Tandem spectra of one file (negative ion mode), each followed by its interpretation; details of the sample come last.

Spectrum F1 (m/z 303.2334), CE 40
DOMINANT [>25%]	303.234 [precursor]
INTERMEDIATE [5-25%]	59.014 [C2H3O2-] / 259.243 [C19H31-]
MINOR [<5%]	57.068 / 71.009 / 123.932 / 154.198 / 159.971 / 170.863 / 205.197 [C15H25-] / 208.979 / 275.949 / 283.922 / 285.224 [C20H29O-]
ID: Ion formula C20H31O2-; adduct and structure open. Possibly formed in the source. RT 648 s.

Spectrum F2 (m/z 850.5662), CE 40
DOMINANT [>25%]	78.959 [O3P-] / 255.233 [C16H31O2-] / 327.234 / 790.545 [C45H77NO8P-]
INTERMEDIATE [5-25%]	59.014 [C2H3O2-] / 168.044 [C4H11NO4P-] / 283.244 [C21H31-] / 480.310
MINOR [<5%]	121.103 / 152.996 [C3H6O5P-] / 224.070 [C7H15NO5P-] / 229.197 / 281.248 / 283.264 / 391.225 / 462.299 / 534.299 / 790.609 / 790.631
ID: PC 16:0_22:6, C46H80NO8P, [M+HCOO]-; phosphatidylcholine by its class-specific fragments. Chain lengths come from the fragments; sn-positions and double-bond positions are open. RT 649 s.

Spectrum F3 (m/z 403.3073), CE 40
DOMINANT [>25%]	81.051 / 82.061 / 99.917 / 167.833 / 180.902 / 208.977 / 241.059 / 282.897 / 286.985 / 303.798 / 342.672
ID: No annotation. RT 649 s.

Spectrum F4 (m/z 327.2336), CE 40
DOMINANT [>25%]	283.244 [C21H31-] / 327.234 [precursor]
INTERMEDIATE [5-25%]	59.014 [C2H3O2-] / 229.197 [C17H25-]
MINOR [<5%]	58.938 / 71.014 / 111.995 / 121.103 [C9H13-] / 149.134 / 157.929 / 160.038 / 177.165 [C13H21-] / 185.008 / 196.042 / 208.975 / 208.985 / 249.187 / 303.803
ID: Lipid FA 22:6 (C22H32O2, [M-H]-); chains and positions are not fixed. RT 650 s.

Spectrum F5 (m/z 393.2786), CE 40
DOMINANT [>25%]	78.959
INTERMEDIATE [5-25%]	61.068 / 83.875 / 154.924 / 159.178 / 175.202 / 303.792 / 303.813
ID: Unassigned. RT 650 s.

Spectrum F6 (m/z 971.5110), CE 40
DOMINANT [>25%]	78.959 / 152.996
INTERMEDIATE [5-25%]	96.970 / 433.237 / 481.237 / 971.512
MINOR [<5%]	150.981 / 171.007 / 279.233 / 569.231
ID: No confident match or formula. RT 652 s.

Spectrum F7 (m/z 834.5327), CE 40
DOMINANT [>25%]	78.959 [O3P-] / 152.996 [C3H6O5P-] / 283.265 [C18H35O2-] / 419.258 / 747.501
INTERMEDIATE [5-25%]	96.970 [H2O4P-] / 281.249 [C18H33O2-] / 327.234 / 437.268 / 463.227 [C25H36O6P-]
MINOR [<5%]	59.014 / 83.057 / 134.986 / 140.012 / 196.038 / 255.234 / 279.233 [C18H31O2-] / 280.236 / 373.204 / 478.296 / 774.540
ID: PS 18:0_22:6, C46H78NO10P, [M-H]-; phosphatidylserine by its class-specific fragments. Double-bond positions are not determined. RT 653 s.

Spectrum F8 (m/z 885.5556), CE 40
DOMINANT [>25%]	78.959 [O3P-] / 241.012 [C6H10O8P-] / 283.265 [C18H35O2-] / 885.556 [precursor]
INTERMEDIATE [5-25%]	96.970 [H2O4P-] / 152.996 [C3H6O5P-] / 223.002 [C6H8O7P-] / 303.234 [C20H31O2-] / 419.258 / 581.312 [C27H50O11P-]
MINOR [<5%]	208.976 / 259.023 [C6H12O9P-] / 259.243 [C19H31-] / 297.039 / 315.049 / 439.226 / 599.323 / 601.281
ID: Lipid: PI 18:0_20:4 (C47H83O13P, [M-H]-). RT 655 s.

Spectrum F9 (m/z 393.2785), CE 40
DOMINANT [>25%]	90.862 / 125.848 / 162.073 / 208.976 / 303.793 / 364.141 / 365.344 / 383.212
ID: No annotation. RT 655 s.

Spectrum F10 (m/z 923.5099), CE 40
DOMINANT [>25%]	78.959 [O3P-] / 152.996 [C3H6O5P-]
INTERMEDIATE [5-25%]	96.970 / 279.233 [C18H31O2-] / 433.237 / 923.511 [precursor]
MINOR [<5%]	150.981 / 171.007 [C3H8O6P-] / 489.263 / 569.231
ID: C45H82O15P2, [M-H]-: *OCC(O)COP(=O)(O)OCC(O)COP(=O)(O)OCC(O)CO* with * = 2 chains, 36:4 in total or an isomer (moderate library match). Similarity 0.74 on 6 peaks. RT 655 s.

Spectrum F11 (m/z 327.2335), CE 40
DOMINANT [>25%]	283.244 [C21H31-] / 327.234 [precursor]
INTERMEDIATE [5-25%]	59.014 [C2H3O2-] / 229.196 [C17H25-]
MINOR [<5%]	69.942 / 72.970 / 83.050 / 88.021 / 100.081 / 121.103 [C9H13-] / 135.119 [C10H15-] / 149.134 [C11H17-] / 153.052 / 156.144 / 175.150 / 177.165 [C13H21-] / 249.186 [C16H25O2-] / 255.212 [C19H27-] / 278.107 / 303.802
ID: Lipid FA 22:6 (C22H32O2, [M-H]-); chains and positions are not fixed. RT 655 s.

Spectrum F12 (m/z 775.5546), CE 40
DOMINANT [>25%]	78.959 [O3P-] / 281.249 [C18H33O2-] / 283.265 [C18H35O2-] / 309.281 [C20H37O2-] / 775.555 [precursor]
INTERMEDIATE [5-25%]	152.996 [C3H6O5P-] / 255.234 [C16H31O2-]
MINOR [<5%]	82.893 / 96.970 / 171.007 [C3H8O6P-] / 179.052 / 282.253 / 303.797 / 327.234 / 329.250 / 330.253 / 373.791 / 419.257 / 501.898 / 570.661 / 702.166 / 738.969
ID: Level 3: PG 36:1 | C42H81O10P | [M-H]-. RT 656 s.

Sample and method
Organism: Homo sapiens
Instrument: Thermo Q Exactive HF-X Orbitrap
Material: monocytes (cultured cells)
Treatment: beta-glucan plus physiologic carbon sources
Method: reversed phase C18, negative mode
Sample: chromatography: Reversed phase; ACQUITY UPLC BEH C18 (100 x 2.1mm,1.7um); sample source: Cultured cells
Data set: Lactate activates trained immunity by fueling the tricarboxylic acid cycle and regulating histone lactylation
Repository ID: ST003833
